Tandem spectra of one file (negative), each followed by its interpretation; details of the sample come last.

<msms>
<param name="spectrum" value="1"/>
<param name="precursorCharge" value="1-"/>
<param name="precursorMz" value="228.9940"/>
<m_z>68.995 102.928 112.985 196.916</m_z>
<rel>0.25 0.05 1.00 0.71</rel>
<ann>"" "" "C2F3O2- loss of C2H3F3O2" ""</ann>
</msms>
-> Composition C4H3F6O4-; not identified further. Class: Organooxygen compounds. Elutes at 8.7 min. CE 30.

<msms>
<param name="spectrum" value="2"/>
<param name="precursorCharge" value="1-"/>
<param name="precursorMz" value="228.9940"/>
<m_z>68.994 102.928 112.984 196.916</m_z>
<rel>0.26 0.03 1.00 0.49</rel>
<ann>"" "" "C2F3O2- loss of C2H3F3O2" ""</ann>
</msms>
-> Composition C4H3F6O4-; not identified further. Class: Organooxygen compounds. Elutes at 8.6 min. CE 30.

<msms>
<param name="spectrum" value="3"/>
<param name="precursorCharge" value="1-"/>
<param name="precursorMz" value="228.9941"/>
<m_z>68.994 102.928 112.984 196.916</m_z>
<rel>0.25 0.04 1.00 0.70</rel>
<ann>"" "" "C2F3O2- loss of C2H3F3O2" ""</ann>
</msms>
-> Composition C4H3F6O4-; not identified further. Class: Organooxygen compounds. Elutes at 8.2 min. CE 30.

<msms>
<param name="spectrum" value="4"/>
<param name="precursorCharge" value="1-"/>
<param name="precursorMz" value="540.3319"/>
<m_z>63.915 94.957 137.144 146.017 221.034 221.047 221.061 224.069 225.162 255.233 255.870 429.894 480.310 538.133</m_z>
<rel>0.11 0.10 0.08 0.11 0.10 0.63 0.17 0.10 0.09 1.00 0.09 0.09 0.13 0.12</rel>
<ann>"" "" "" "" "" "" "C15H9O2-" "C7H15NO5P-" "C10H26O3P-" "C16H31O2-" "" "" "C23H47NO7P- loss of C2H4O2" ""</ann>
</msms>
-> Lipid: LPC 16:0 (C24H50NO7P, [M+HCOO]-). Elutes at 3.6 min. CE 30.

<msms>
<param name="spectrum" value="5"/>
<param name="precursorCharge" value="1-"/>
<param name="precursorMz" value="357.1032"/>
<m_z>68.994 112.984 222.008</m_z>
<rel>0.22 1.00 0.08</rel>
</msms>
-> No confident match or formula. Elutes at 9.2 min. CE 30.

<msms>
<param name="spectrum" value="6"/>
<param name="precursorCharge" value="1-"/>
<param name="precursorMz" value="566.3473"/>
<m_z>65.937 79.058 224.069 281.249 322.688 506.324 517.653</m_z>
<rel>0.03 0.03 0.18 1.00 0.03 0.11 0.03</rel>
<ann>"" "" "C7H15NO5P-" "C18H33O2-" "" "C25H49NO7P- loss of C2H4O2" ""</ann>
</msms>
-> Fragments are those of a lysophosphatidylcholine. Mass fits LPC 18:1, C26H52NO7P, as [M+HCOO]-. Double-bond position and branching are not determined. Elutes at 3.3 min. CE 30.

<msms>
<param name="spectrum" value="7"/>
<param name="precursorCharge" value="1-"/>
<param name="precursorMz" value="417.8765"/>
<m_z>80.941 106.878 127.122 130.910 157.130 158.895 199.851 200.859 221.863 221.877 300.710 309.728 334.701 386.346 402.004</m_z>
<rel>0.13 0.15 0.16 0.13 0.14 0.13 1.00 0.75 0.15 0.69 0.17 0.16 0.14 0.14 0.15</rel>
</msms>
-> Not annotated. Elutes at 4.7 min. CE 30.

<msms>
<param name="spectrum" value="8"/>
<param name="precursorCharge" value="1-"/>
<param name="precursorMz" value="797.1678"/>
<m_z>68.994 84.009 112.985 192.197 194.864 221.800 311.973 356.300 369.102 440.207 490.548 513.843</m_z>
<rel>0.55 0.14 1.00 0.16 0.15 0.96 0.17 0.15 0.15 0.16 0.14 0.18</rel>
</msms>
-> Not annotated. Elutes at 7.4 min. CE 30.

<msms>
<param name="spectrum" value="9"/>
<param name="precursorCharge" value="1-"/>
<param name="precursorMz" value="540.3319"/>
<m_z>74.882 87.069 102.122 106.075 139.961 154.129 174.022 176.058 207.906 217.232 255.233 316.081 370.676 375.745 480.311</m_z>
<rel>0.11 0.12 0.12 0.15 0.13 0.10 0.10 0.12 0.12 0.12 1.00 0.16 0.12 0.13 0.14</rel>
<ann>"" "" "" "" "" "" "" "" "" "" "C16H31O2-" "C9H19NO9P-" "" "" ""</ann>
</msms>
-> [M+HCOO]- of LPC 16:0, C24H50NO7P (rule-based lipid annotation). Branching and the place of the chain on the backbone are not determined. Elutes at 3.7 min. CE 30.

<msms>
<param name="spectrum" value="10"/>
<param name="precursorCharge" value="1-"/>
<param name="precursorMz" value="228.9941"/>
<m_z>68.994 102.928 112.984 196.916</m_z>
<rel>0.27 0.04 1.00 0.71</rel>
<ann>"" "" "C2F3O2- loss of C2H3F3O2" ""</ann>
</msms>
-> Composition C4H3F6O4-; not identified further. Class: Organooxygen compounds. Elutes at 7.7 min. CE 30.

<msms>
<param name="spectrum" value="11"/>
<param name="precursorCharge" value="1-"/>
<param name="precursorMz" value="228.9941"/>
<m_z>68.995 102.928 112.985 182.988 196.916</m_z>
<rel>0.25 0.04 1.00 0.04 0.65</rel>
<ann>"" "" "C2F3O2- loss of C2H3F3O2" "" ""</ann>
</msms>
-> Composition C4H3F6O4-; not identified further. Class: Organooxygen compounds. Elutes at 6.1 min. CE 30.

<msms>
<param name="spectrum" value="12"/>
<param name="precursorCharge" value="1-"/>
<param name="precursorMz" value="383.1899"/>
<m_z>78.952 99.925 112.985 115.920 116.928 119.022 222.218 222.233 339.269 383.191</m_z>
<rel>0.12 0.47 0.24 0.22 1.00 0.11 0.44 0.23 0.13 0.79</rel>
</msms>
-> Unknown. Elutes at 7.2 min. CE 30.

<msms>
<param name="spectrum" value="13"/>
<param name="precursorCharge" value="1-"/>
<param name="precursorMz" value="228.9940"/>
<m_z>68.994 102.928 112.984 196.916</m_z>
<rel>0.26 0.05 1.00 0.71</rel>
<ann>"" "" "C2F3O2- loss of C2H3F3O2" ""</ann>
</msms>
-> Composition C4H3F6O4-; not identified further. Class: Organooxygen compounds. Elutes at 7.1 min. CE 30.

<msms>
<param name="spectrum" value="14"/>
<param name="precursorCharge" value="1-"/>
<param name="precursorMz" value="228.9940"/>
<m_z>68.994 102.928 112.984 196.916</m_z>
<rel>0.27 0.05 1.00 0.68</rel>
<ann>"" "" "C2F3O2- loss of C2H3F3O2" ""</ann>
</msms>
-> Composition C4H3F6O4-; not identified further. Class: Organooxygen compounds. Elutes at 8.1 min. CE 30.

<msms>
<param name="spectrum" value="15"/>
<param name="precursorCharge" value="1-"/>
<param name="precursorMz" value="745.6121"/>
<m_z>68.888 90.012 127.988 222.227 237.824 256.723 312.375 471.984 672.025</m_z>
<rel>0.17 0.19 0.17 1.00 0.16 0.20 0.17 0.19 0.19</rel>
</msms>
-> No annotation. Elutes at 7.6 min. CE 30.

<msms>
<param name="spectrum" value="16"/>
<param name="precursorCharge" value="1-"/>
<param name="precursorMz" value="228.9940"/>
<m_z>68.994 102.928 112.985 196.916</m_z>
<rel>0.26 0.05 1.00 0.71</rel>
<ann>"" "" "C2F3O2- loss of C2H3F3O2" ""</ann>
</msms>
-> Composition C4H3F6O4-; not identified further. Class: Organooxygen compounds. Elutes at 6.6 min. CE 30.

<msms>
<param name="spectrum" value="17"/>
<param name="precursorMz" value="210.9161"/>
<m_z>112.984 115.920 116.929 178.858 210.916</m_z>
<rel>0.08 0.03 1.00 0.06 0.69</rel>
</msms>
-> No confident match or formula. Elutes at 9.1 min. CE 30.

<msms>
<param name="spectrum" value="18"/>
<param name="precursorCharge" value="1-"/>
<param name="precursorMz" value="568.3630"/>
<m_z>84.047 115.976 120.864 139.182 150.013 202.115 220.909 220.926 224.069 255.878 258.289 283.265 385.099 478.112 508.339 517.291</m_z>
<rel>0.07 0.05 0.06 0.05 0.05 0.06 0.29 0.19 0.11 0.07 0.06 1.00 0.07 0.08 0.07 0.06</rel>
<ann>"" "" "" "" "" "" "" "" "C7H15NO5P-" "" "" "C18H35O2-" "" "" "C25H51NO7P- loss of C2H4O2" ""</ann>
</msms>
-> lysophosphatidylcholine; LPC 18:0; C26H54NO7P; [M+HCOO]-. Elutes at 4.8 min. CE 30.

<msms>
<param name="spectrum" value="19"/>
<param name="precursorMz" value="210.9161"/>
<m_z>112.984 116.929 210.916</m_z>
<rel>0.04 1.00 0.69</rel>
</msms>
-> Unknown. Elutes at 3.8 min. CE 30.

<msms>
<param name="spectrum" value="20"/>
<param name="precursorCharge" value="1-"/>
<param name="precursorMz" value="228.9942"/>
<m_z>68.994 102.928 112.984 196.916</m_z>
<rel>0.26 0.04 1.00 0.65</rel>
<ann>"" "" "C2F3O2- loss of C2H3F3O2" ""</ann>
</msms>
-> Composition C4H3F6O4-; not identified further. Class: Organooxygen compounds. Elutes at 6.7 min. CE 30.

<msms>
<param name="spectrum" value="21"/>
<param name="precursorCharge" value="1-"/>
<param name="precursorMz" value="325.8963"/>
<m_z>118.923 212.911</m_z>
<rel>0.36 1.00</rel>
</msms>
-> No confident match or formula. Elutes at 3.3 min. CE 30.

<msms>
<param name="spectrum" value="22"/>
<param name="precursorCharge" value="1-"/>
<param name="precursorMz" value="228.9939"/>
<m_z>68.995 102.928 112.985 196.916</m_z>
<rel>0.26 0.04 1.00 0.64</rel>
<ann>"" "" "C2F3O2- loss of C2H3F3O2" ""</ann>
</msms>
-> Composition C4H3F6O4-; not identified further. Class: Organooxygen compounds. Elutes at 8.5 min. CE 30.

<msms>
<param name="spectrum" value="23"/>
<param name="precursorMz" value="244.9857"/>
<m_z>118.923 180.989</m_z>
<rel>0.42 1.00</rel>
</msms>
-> No confident match or formula. Elutes at 7.7 min. CE 30.

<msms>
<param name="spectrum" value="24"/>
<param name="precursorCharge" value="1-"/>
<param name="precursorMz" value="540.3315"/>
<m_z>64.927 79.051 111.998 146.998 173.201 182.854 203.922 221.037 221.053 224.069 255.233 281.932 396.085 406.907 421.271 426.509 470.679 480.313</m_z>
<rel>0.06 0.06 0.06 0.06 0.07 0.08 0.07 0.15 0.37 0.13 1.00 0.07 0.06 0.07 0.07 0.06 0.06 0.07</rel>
<ann>"" "" "" "" "" "" "" "C11H10O3P-" "" "C7H15NO5P-" "C16H31O2-" "" "" "" "C21H42O6P- loss of C4H9NO3" "" "" ""</ann>
</msms>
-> Composition C25H51NO9P-; not identified further. Class: Glycerophospholipids. Elutes at 3.5 min. CE 30.

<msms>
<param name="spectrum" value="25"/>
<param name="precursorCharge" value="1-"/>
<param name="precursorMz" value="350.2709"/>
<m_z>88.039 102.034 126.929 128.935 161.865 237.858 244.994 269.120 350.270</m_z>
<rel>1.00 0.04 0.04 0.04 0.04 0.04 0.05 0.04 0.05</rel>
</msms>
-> Unknown. Elutes at 3.6 min. CE 30.

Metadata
Mass spectrometer: Thermo Q Exactive HF-X Orbitrap
Sample: method: reversed phase C30, polarity switching; run type: pooled QC; sample source: Plasma VLDL Fraction; sec fraction: QC Pool; material: Blood (plasma)
Dataset: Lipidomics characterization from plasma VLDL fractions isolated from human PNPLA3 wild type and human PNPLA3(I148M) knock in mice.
